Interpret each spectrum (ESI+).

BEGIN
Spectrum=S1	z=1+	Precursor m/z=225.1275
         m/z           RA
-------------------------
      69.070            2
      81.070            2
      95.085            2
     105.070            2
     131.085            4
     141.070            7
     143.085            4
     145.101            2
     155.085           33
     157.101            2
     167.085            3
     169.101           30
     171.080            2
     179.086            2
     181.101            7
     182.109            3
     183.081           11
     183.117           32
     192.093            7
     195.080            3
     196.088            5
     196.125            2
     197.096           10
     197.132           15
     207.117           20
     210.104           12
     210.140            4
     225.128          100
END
Ion formula C16H17O+; adduct and structure open. Observed at 5.9 min.
Fragment ions: 225.128 precursor | 210.104 C15H14O+• | 207.117 C16H15+ loss of H2O | 197.132 C15H17+ loss of CO | 197.096 C14H13O+ loss of C2H4 | 196.088 C14H12O+• | 195.080 C14H11O+ loss of C2H6 | 192.093 C15H12+• | 183.117 C14H15+ loss of C2H2O | 183.081 C13H11O+ loss of C3H6 | 182.109 C14H14+• | 181.101 C14H13+ loss of C2H4O | 179.086 C14H11+ loss of C2H6O | 171.080 C12H11O+ loss of C4H6 | 169.101 C13H13+ loss of C3H4O | 167.085 C13H11+ loss of C3H6O | 157.101 C12H13+ loss of C4H4O | 155.085 C12H11+ loss of C4H6O | 143.085 C11H11+ loss of C5H6O | 141.070 C11H9+ loss of C5H8O | 105.070 C8H9+ loss of C8H8O | 95.085 C7H11+ loss of C9H6O | 81.070 C6H9+ loss of C10H8O | 69.070 C5H9+ loss of C11H8O

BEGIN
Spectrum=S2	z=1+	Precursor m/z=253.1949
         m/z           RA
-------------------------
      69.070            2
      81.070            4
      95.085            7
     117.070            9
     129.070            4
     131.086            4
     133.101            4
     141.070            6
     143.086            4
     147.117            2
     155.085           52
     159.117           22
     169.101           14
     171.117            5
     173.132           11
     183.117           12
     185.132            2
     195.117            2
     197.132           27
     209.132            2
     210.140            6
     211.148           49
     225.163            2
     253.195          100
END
Ion formula C19H25+; adduct and structure open. Observed at 5.9 min.
Fragment ions: 253.195 precursor | 211.148 C16H19+ loss of C3H6 | 210.140 C16H18+• | 209.132 C16H17+ loss of C3H8 | 197.132 C15H17+ loss of C4H8 | 195.117 C15H15+ loss of C4H10 | 185.132 C14H17+ loss of C5H8 | 183.117 C14H15+ loss of C5H10 | 173.132 C13H17+ loss of C6H8 | 171.117 C13H15+ loss of C6H10 | 169.101 C13H13+ loss of C6H12 | 155.085 C12H11+ loss of C7H14 | 143.086 C11H11+ loss of C8H14 | 141.070 C11H9+ loss of C8H16 | 129.070 C10H9+ loss of C9H16 | 117.070 C9H9+ loss of C10H16 | 95.085 C7H11+ loss of C12H14 | 81.070 C6H9+ loss of C13H16 | 69.070 C5H9+ loss of C14H16

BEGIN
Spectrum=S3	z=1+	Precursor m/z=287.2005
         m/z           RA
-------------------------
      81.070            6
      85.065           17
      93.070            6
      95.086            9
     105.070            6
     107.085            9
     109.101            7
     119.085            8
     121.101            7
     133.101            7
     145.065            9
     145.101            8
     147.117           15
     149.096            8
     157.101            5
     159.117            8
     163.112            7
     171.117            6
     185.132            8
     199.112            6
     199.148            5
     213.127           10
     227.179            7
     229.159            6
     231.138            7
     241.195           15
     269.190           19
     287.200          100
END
Ion formula C19H27O2+; adduct and structure open. Observed at 5.9 min.
Fragment ions: 287.200 precursor | 269.190 C19H25O+ loss of H2O | 241.195 C18H25+ loss of CH2O2 | 231.138 C15H19O2+ loss of C4H8 | 229.159 C16H21O+ loss of C3H6O | 227.179 C17H23+ loss of C2H4O2 | 213.127 C15H17O+ loss of C4H10O | 199.148 C15H19+ loss of C4H8O2 | 199.112 C14H15O+ loss of C5H12O | 185.132 C14H17+ loss of C5H10O2 | 171.117 C13H15+ loss of C6H12O2 | 163.112 C11H15O+ loss of C8H12O | 157.101 C12H13+ loss of C7H14O2 | 149.096 C10H13O+ loss of C9H14O | 145.065 C10H9O+ loss of C9H18O | 119.085 C9H11+ loss of C10H16O2 | 109.101 C8H13+ loss of C11H14O2 | 107.085 C8H11+ loss of C11H16O2 | 105.070 C8H9+ loss of C11H18O2 | 95.086 C7H11+ loss of C12H16O2 | 93.070 C7H9+ loss of C12H18O2 | 85.065 C5H9O+ | 81.070 C6H9+

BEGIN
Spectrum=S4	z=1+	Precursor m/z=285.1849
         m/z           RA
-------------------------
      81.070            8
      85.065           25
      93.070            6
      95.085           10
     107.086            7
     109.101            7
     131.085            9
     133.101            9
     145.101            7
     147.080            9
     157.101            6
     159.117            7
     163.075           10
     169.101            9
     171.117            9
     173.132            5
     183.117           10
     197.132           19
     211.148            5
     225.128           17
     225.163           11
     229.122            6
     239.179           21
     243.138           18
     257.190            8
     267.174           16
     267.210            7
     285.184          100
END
Ion formula C19H25O2+; adduct and structure open. Observed at 5.9 min.
Fragment ions: 285.184 precursor | 267.174 C19H23O+ loss of H2O | 257.190 C18H25O+ loss of CO | 243.138 C16H19O2+ loss of C3H6 | 239.179 C18H23+ loss of CH2O2 | 229.122 C15H17O2+ loss of C4H8 | 225.163 C17H21+ loss of C2H4O2 | 225.128 C16H17O+ loss of C3H8O | 211.148 C16H19+ loss of C3H6O2 | 197.132 C15H17+ loss of C4H8O2 | 183.117 C14H15+ loss of C5H10O2 | 173.132 C13H17+ loss of C6H8O2 | 171.117 C13H15+ loss of C6H10O2 | 169.101 C13H13+ loss of C6H12O2 | 163.075 C10H11O2+ loss of C9H14 | 157.101 C12H13+ loss of C7H12O2 | 147.080 C10H11O+ loss of C9H14O | 109.101 C8H13+ loss of C11H12O2 | 107.086 C8H11+ loss of C11H14O2 | 95.085 C7H11+ loss of C12H14O2 | 93.070 C7H9+ loss of C12H16O2 | 85.065 C5H9O+ | 81.070 C6H9+

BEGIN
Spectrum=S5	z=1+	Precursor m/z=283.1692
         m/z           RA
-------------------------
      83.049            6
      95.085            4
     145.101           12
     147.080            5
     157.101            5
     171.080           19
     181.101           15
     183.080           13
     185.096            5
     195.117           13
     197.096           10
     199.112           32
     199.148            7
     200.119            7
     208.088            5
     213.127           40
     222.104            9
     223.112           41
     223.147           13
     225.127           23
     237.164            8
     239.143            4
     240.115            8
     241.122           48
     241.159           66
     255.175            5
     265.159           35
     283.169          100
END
Ion formula C19H23O2+; adduct and structure open. Possibly formed in the source. Observed at 6.0 min.
Fragment ions: 283.169 precursor | 265.159 C19H21O+ loss of H2O | 255.175 C18H23O+ loss of CO | 241.159 C17H21O+ loss of C2H2O | 241.122 C16H17O2+ loss of C3H6 | 240.115 C16H16O2+• | 239.143 C17H19O+ loss of C2H4O | 237.164 C18H21+ loss of CH2O2 | 225.127 C16H17O+ loss of C3H6O | 223.112 C16H15O+ loss of C3H8O | 222.104 C16H14O+• | 213.127 C15H17O+ loss of C4H6O | 200.119 C14H16O+• | 199.148 C15H19+ loss of C4H4O2 | 199.112 C14H15O+ loss of C5H8O | 197.096 C14H13O+ loss of C5H10O | 195.117 C15H15+ loss of C4H8O2 | 185.096 C13H13O+ loss of C6H10O | 183.080 C13H11O+ loss of C6H12O | 181.101 C14H13+ loss of C5H10O2 | 171.080 C12H11O+ loss of C7H12O | 157.101 C12H13+ loss of C7H10O2 | 147.080 C10H11O+ loss of C9H12O | 95.085 C7H11+ loss of C12H12O2 | 83.049 C5H7O+

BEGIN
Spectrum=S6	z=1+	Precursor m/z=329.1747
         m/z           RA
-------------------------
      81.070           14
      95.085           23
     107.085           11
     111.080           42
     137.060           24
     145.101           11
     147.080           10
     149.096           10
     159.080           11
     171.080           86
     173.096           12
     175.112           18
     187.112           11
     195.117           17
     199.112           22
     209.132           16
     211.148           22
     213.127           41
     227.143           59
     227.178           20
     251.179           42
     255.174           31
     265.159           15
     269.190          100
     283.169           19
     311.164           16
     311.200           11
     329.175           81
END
Ion formula C20H25O4+; adduct and structure open. Observed at 6.0 min.
Fragment ions: 329.175 precursor | 311.164 C20H23O3+ loss of H2O | 283.169 C19H23O2+ loss of CH2O2 | 265.159 C19H21O+ loss of CH2O2 + H2O | 255.174 C18H23O+ loss of C2H2O3 | 251.179 C19H23+ loss of CH2O4 | 227.178 C17H23+ loss of C3H2O4 | 227.143 C16H19O+ loss of C4H6O3 | 213.127 C15H17O+ loss of C5H8O3 | 211.148 C16H19+ loss of C4H6O4 | 209.132 C16H17+ loss of C4H8O4 | 199.112 C14H15O+ loss of C6H10O3 | 195.117 C15H15+ loss of C5H10O4 | 187.112 C13H15O+ loss of C7H10O3 | 175.112 C12H15O+ loss of C8H10O3 | 173.096 C12H13O+ loss of C8H12O3 | 171.080 C12H11O+ loss of C8H14O3 | 159.080 C11H11O+ loss of C9H14O3 | 149.096 C10H13O+ loss of C10H12O3 | 147.080 C10H11O+ loss of C10H14O3 | 137.060 C8H9O2+ loss of C12H16O2 | 111.080 C7H11O+ | 107.085 C8H11+ | 95.085 C7H11+ | 81.070 C6H9+

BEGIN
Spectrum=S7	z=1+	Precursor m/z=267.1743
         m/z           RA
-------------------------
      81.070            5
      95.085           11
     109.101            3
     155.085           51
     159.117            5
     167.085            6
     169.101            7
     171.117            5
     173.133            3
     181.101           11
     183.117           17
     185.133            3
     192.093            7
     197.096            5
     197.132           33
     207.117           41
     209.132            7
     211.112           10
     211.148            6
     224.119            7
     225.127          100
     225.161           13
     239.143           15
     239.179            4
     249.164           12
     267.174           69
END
Ion formula C19H23O+; adduct and structure open. Observed at 6.0 min.
Fragment ions: 267.174 precursor | 249.164 C19H21+ loss of H2O | 239.143 C17H19O+ loss of C2H4 | 225.127 C16H17O+ loss of C3H6 | 211.148 C16H19+ loss of C3H4O | 211.112 C15H15O+ loss of C4H8 | 209.132 C16H17+ loss of C3H6O | 207.117 C16H15+ loss of C3H8O | 197.132 C15H17+ loss of C4H6O | 197.096 C14H13O+ loss of C5H10 | 183.117 C14H15+ loss of C5H8O | 181.101 C14H13+ loss of C5H10O | 171.117 C13H15+ loss of C6H8O | 169.101 C13H13+ loss of C6H10O | 167.085 C13H11+ loss of C6H12O | 155.085 C12H11+ loss of C7H12O | 95.085 C7H11+ loss of C12H12O | 81.070 C6H9+ loss of C13H14O

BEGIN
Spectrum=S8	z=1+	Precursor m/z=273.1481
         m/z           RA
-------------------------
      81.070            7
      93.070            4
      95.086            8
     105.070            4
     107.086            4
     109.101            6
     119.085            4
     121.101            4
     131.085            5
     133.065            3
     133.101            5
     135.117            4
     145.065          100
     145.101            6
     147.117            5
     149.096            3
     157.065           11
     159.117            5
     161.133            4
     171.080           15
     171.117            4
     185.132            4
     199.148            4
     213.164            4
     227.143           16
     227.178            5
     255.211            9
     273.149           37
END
Ion formula C17H21O3+; adduct and structure open. Observed at 6.1 min.
Fragment ions: 273.149 precursor | 227.143 C16H19O+ loss of CH2O2 | 185.132 C14H17+ loss of C3H4O3 | 171.117 C13H15+ loss of C4H6O3 | 171.080 C12H11O+ loss of C5H10O2 | 157.065 C11H9O+ loss of C6H12O2 | 145.065 C10H9O+ loss of C7H12O2 | 119.085 C9H11+ loss of C8H10O3 | 109.101 C8H13+ loss of C9H8O3 | 107.086 C8H11+ loss of C9H10O3 | 95.086 C7H11+ loss of C10H10O3 | 81.070 C6H9+ loss of C11H12O3

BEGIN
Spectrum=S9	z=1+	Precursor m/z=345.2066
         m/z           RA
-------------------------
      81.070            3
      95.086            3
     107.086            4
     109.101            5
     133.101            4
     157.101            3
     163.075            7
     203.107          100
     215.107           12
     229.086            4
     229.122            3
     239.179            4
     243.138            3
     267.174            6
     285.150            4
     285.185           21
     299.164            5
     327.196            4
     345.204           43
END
Ion C21H29O4+, likely [M+H]+ of C21H28O4; structure open. Likely class: Prenol lipids. Observed at 6.1 min.
Fragment ions: 345.204 precursor | 299.164 C19H23O3+ loss of C2H6O | 285.185 C19H25O2+ loss of C2H4O2 | 267.174 C19H23O+ loss of C2H6O3 | 215.107 C14H15O2+ loss of C7H14O2 | 203.107 C13H15O2+ loss of C8H14O2 | 163.075 C10H11O2+ loss of C11H18O2 | 109.101 C8H13+ | 107.086 C8H11+

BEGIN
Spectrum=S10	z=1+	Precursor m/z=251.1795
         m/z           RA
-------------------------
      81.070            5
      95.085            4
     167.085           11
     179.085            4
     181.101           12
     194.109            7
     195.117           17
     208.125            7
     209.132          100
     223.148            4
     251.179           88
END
Ion formula C19H23+; adduct and structure open. Possibly formed in the source. Observed at 6.2 min.
Fragment ions: 251.179 precursor | 209.132 C16H17+ loss of C3H6 | 195.117 C15H15+ loss of C4H8 | 181.101 C14H13+ loss of C5H10 | 167.085 C13H11+ loss of C6H12 | 95.085 C7H11+ loss of C12H12 | 81.070 C6H9+ loss of C13H14

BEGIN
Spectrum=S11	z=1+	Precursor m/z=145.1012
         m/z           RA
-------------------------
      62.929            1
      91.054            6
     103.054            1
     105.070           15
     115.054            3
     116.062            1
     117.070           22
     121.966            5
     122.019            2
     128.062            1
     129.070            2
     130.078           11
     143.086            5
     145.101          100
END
Ion formula C11H13+; adduct and structure open. Observed at 6.2 min.
Fragment ions: 130.078 C10H10+• | 129.070 C10H9+ loss of CH4 | 117.070 C9H9+ loss of C2H4 | 115.054 C9H7+ loss of C2H6 | 105.070 C8H9+ loss of C3H4 | 91.054 C7H7+ loss of C4H6

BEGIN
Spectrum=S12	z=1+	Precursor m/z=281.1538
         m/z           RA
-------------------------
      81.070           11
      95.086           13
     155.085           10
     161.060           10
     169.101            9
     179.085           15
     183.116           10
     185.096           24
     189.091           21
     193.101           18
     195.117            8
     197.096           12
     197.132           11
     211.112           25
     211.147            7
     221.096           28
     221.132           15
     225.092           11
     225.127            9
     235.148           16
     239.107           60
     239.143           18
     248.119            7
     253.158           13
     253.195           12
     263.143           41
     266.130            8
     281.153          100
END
Ion formula C19H21O2+; adduct and structure open. Observed at 6.3 min.
Fragment ions: 281.153 precursor | 266.130 C18H18O2+• | 263.143 C19H19O+ loss of H2O | 253.158 C18H21O+ loss of CO | 248.119 C18H16O+• | 239.143 C17H19O+ loss of C2H2O | 239.107 C16H15O2+ loss of C3H6 | 235.148 C18H19+ loss of CH2O2 | 225.127 C16H17O+ loss of C3H4O | 225.092 C15H13O2+ loss of C4H8 | 221.132 C17H17+ loss of C2H4O2 | 221.096 C16H13O+ loss of C3H8O | 211.147 C16H19+ loss of C3H2O2 | 211.112 C15H15O+ loss of C4H6O | 197.132 C15H17+ loss of C4H4O2 | 197.096 C14H13O+ loss of C5H8O | 195.117 C15H15+ loss of C4H6O2 | 193.101 C15H13+ loss of C4H8O2 | 189.091 C12H13O2+ loss of C7H8 | 185.096 C13H13O+ loss of C6H8O | 183.116 C14H15+ loss of C5H6O2 | 179.085 C14H11+ loss of C5H10O2 | 169.101 C13H13+ loss of C6H8O2 | 161.060 C10H9O2+ loss of C9H12 | 155.085 C12H11+ loss of C7H10O2 | 95.086 C7H11+ loss of C12H10O2 | 81.070 C6H9+

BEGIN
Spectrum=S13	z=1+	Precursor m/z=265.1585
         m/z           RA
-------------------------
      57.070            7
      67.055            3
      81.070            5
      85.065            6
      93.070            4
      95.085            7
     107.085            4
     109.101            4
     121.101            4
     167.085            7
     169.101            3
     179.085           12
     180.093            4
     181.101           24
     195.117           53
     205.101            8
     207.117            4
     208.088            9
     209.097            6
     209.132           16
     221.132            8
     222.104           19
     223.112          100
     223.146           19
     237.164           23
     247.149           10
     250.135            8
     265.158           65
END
Ion formula C19H21O+; adduct and structure open. Observed at 6.3 min.
Fragment ions: 265.158 precursor | 247.149 C19H19+ loss of H2O | 237.164 C18H21+ loss of CO | 223.112 C16H15O+ loss of C3H6 | 222.104 C16H14O+• | 221.132 C17H17+ loss of C2H4O | 209.132 C16H17+ loss of C3H4O | 209.097 C15H13O+ loss of C4H8 | 205.101 C16H13+ loss of C3H8O | 195.117 C15H15+ loss of C4H6O | 181.101 C14H13+ loss of C5H8O | 179.085 C14H11+ loss of C5H10O | 167.085 C13H11+ loss of C6H10O | 109.101 C8H13+ loss of C11H8O | 95.085 C7H11+ loss of C12H10O | 85.065 C5H9O+ loss of C14H12 | 81.070 C6H9+ loss of C13H12O | 57.070 C4H9+

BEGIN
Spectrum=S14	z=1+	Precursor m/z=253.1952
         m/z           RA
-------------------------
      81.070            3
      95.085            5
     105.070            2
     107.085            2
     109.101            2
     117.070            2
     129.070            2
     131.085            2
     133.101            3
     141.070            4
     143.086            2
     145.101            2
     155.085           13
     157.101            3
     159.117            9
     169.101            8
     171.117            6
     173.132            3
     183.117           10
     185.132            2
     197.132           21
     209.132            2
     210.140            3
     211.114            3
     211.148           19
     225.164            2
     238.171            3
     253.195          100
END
Ion formula C19H25+; adduct and structure open. Observed at 6.3 min.
Fragment ions: 253.195 precursor | 238.171 C18H22+• | 225.164 C17H21+ loss of C2H4 | 211.148 C16H19+ loss of C3H6 | 210.140 C16H18+• | 209.132 C16H17+ loss of C3H8 | 197.132 C15H17+ loss of C4H8 | 185.132 C14H17+ loss of C5H8 | 183.117 C14H15+ loss of C5H10 | 173.132 C13H17+ loss of C6H8 | 171.117 C13H15+ loss of C6H10 | 169.101 C13H13+ loss of C6H12 | 157.101 C12H13+ loss of C7H12 | 155.085 C12H11+ loss of C7H14 | 143.086 C11H11+ loss of C8H14 | 141.070 C11H9+ loss of C8H16 | 129.070 C10H9+ loss of C9H16 | 117.070 C9H9+ loss of C10H16 | 109.101 C8H13+ loss of C11H12 | 107.085 C8H11+ loss of C11H14 | 105.070 C8H9+ loss of C11H16 | 95.085 C7H11+ loss of C12H14 | 81.070 C6H9+ loss of C13H16

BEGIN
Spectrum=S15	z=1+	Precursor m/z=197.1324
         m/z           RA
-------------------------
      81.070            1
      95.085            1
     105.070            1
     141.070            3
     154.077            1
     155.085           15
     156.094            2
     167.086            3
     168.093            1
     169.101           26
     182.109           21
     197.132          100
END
Ion formula C15H17+; adduct and structure open. Observed at 6.3 min.
Fragment ions: 197.132 precursor | 182.109 C14H14+• | 169.101 C13H13+ loss of C2H4 | 167.086 C13H11+ loss of C2H6 | 155.085 C12H11+ loss of C3H6 | 141.070 C11H9+ loss of C4H8 | 105.070 C8H9+ loss of C7H8

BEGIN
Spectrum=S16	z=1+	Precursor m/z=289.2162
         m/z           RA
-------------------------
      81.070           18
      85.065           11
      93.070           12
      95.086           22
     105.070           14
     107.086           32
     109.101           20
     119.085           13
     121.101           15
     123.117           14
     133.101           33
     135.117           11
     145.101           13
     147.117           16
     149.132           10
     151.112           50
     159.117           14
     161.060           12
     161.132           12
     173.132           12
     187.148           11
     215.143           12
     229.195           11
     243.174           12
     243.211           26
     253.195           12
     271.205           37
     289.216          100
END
Ion formula C19H29O2+; adduct and structure open. Observed at 6.3 min.
Fragment ions: 289.216 precursor | 271.205 C19H27O+ loss of H2O | 253.195 C19H25+ loss of 2 H2O | 243.211 C18H27+ loss of CH2O2 | 243.174 C17H23O+ loss of C2H6O | 229.195 C17H25+ loss of C2H4O2 | 215.143 C15H19O+ loss of C4H10O | 187.148 C14H19+ loss of C5H10O2 | 173.132 C13H17+ loss of C6H12O2 | 161.132 C12H17+ loss of C7H12O2 | 161.060 C10H9O2+ loss of C9H20 | 151.112 C10H15O+ loss of C9H14O | 149.132 C11H17+ loss of C8H12O2 | 135.117 C10H15+ loss of C9H14O2 | 123.117 C9H15+ loss of C10H14O2 | 119.085 C9H11+ loss of C10H18O2 | 109.101 C8H13+ loss of C11H16O2 | 107.086 C8H11+ loss of C11H18O2 | 105.070 C8H9+ loss of C11H20O2 | 95.086 C7H11+ loss of C12H18O2 | 93.070 C7H9+ loss of C12H20O2 | 85.065 C5H9O+ | 81.070 C6H9+

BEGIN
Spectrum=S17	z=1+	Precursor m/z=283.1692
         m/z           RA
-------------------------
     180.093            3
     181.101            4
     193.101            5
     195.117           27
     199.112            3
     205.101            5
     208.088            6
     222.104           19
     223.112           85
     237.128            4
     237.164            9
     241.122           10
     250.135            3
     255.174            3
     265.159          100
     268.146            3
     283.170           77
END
Ion formula C19H23O2+; adduct and structure open. Observed at 6.3 min.
Fragment ions: 283.170 precursor | 265.159 C19H21O+ loss of H2O | 241.122 C16H17O2+ loss of C3H6 | 237.164 C18H21+ loss of CH2O2 | 223.112 C16H15O+ loss of C3H8O | 222.104 C16H14O+• | 205.101 C16H13+ loss of C3H10O2 | 195.117 C15H15+ loss of C4H8O2 | 193.101 C15H13+ loss of C4H10O2 | 181.101 C14H13+ loss of C5H10O2

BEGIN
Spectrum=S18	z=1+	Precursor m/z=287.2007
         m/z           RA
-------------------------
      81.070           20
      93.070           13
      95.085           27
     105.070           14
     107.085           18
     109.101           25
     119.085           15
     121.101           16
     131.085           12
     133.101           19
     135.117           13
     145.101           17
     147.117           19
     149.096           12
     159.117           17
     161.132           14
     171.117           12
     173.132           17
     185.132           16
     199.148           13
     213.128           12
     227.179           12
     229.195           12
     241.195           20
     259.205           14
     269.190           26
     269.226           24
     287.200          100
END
Ion formula C19H27O2+; adduct and structure open. Observed at 6.3 min.
Fragment ions: 287.200 precursor | 269.190 C19H25O+ loss of H2O | 259.205 C18H27O+ loss of CO | 241.195 C18H25+ loss of CH2O2 | 229.195 C17H25+ loss of C2H2O2 | 227.179 C17H23+ loss of C2H4O2 | 213.128 C15H17O+ loss of C4H10O | 199.148 C15H19+ loss of C4H8O2 | 185.132 C14H17+ loss of C5H10O2 | 173.132 C13H17+ loss of C6H10O2 | 171.117 C13H15+ loss of C6H12O2 | 161.132 C12H17+ loss of C7H10O2 | 149.096 C10H13O+ loss of C9H14O | 135.117 C10H15+ loss of C9H12O2 | 119.085 C9H11+ loss of C10H16O2 | 109.101 C8H13+ loss of C11H14O2 | 107.085 C8H11+ loss of C11H16O2 | 105.070 C8H9+ loss of C11H18O2 | 95.085 C7H11+ loss of C12H16O2 | 93.070 C7H9+ loss of C12H18O2 | 81.070 C6H9+

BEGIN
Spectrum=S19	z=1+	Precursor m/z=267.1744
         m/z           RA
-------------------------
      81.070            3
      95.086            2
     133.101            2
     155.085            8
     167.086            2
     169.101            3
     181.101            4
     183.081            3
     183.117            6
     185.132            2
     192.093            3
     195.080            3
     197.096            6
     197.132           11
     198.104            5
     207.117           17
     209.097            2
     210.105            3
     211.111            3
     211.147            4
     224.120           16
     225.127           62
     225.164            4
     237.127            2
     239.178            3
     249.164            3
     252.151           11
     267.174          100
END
Ion formula C19H23O+; adduct and structure open. Observed at 6.4 min.
Fragment ions: 267.174 precursor | 252.151 C18H20O+• | 249.164 C19H21+ loss of H2O | 225.164 C17H21+ loss of C2H2O | 225.127 C16H17O+ loss of C3H6 | 224.120 C16H16O+• | 211.147 C16H19+ loss of C3H4O | 211.111 C15H15O+ loss of C4H8 | 207.117 C16H15+ loss of C3H8O | 197.132 C15H17+ loss of C4H6O | 197.096 C14H13O+ loss of C5H10 | 195.080 C14H11O+ loss of C5H12 | 183.117 C14H15+ loss of C5H8O | 183.081 C13H11O+ loss of C6H12 | 181.101 C14H13+ loss of C5H10O | 169.101 C13H13+ loss of C6H10O | 155.085 C12H11+ loss of C7H12O | 95.086 C7H11+ loss of C12H12O | 81.070 C6H9+ loss of C13H14O

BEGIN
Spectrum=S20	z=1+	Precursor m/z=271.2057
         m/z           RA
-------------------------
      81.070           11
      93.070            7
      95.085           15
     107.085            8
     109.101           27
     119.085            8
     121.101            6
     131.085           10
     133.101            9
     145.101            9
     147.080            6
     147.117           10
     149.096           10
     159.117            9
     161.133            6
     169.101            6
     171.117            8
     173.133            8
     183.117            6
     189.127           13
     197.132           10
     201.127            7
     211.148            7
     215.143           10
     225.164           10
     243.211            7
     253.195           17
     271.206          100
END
Ion formula C19H27O+; adduct and structure open. Observed at 6.4 min.
Fragment ions: 271.206 precursor | 253.195 C19H25+ loss of H2O | 243.211 C18H27+ loss of CO | 225.164 C17H21+ loss of C2H6O | 215.143 C15H19O+ loss of C4H8 | 211.148 C16H19+ loss of C3H8O | 201.127 C14H17O+ loss of C5H10 | 197.132 C15H17+ loss of C4H10O | 189.127 C13H17O+ loss of C6H10 | 183.117 C14H15+ loss of C5H12O | 173.133 C13H17+ loss of C6H10O | 171.117 C13H15+ loss of C6H12O | 169.101 C13H13+ loss of C6H14O | 161.133 C12H17+ loss of C7H10O | 149.096 C10H13O+ loss of C9H14 | 147.080 C10H11O+ loss of C9H16 | 119.085 C9H11+ loss of C10H16O | 109.101 C8H13+ loss of C11H14O | 107.085 C8H11+ loss of C11H16O | 95.085 C7H11+ loss of C12H16O | 93.070 C7H9+ loss of C12H18O | 81.070 C6H9+ loss of C13H18O

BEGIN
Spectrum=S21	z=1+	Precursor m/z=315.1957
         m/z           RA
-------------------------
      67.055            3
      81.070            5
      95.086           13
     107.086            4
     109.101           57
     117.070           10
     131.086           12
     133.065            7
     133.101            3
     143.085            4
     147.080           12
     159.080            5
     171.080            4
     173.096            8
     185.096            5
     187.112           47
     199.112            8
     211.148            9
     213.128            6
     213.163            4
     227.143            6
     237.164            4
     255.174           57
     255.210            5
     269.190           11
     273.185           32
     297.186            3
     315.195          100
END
Ion formula C20H27O3+; adduct and structure open. Observed at 6.5 min.
Fragment ions: 315.195 precursor | 297.186 C20H25O2+ loss of H2O | 273.185 C18H25O2+ loss of C2H2O | 269.190 C19H25O+ loss of CH2O2 | 255.174 C18H23O+ loss of C2H4O2 | 237.164 C18H21+ loss of C2H6O3 | 227.143 C16H19O+ loss of C4H8O2 | 213.163 C16H21+ loss of C4H6O3 | 213.128 C15H17O+ loss of C5H10O2 | 211.148 C16H19+ loss of C4H8O3 | 199.112 C14H15O+ loss of C6H12O2 | 187.112 C13H15O+ loss of C7H12O2 | 185.096 C13H13O+ loss of C7H14O2 | 173.096 C12H13O+ loss of C8H14O2 | 171.080 C12H11O+ loss of C8H16O2 | 159.080 C11H11O+ loss of C9H16O2 | 147.080 C10H11O+ loss of C10H16O2 | 143.085 C11H11+ loss of C9H16O3 | 133.065 C9H9O+ loss of C11H18O2 | 117.070 C9H9+ loss of C11H18O3 | 109.101 C8H13+ | 107.086 C8H11+ | 95.086 C7H11+ | 81.070 C6H9+ | 67.055 C5H7+

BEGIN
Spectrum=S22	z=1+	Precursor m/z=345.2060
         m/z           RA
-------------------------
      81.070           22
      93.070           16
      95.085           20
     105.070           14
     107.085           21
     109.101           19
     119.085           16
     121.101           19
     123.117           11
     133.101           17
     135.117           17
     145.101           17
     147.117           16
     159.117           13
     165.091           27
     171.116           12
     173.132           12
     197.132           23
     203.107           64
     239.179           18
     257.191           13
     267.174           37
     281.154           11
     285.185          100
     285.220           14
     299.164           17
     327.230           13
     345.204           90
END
Ion formula C21H29O4+; adduct and structure open. Observed at 6.5 min.
Fragment ions: 345.204 precursor | 299.164 C19H23O3+ loss of C2H6O | 285.185 C19H25O2+ loss of C2H4O2 | 281.154 C19H21O2+ loss of C2H8O2 | 267.174 C19H23O+ loss of C2H6O3 | 257.191 C18H25O+ loss of C3H4O3 | 239.179 C18H23+ loss of C3H6O4 | 203.107 C13H15O2+ loss of C8H14O2 | 197.132 C15H17+ loss of C6H12O4 | 173.132 C13H17+ loss of C8H12O4 | 171.116 C13H15+ loss of C8H14O4 | 165.091 C10H13O2+ loss of C11H16O2 | 135.117 C10H15+ | 123.117 C9H15+ | 119.085 C9H11+ | 109.101 C8H13+ | 107.085 C8H11+ | 105.070 C8H9+ | 95.085 C7H11+ | 93.070 C7H9+ | 81.070 C6H9+

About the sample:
Source given for the study: environmental samples
Acquired on: Q Exactive
Method: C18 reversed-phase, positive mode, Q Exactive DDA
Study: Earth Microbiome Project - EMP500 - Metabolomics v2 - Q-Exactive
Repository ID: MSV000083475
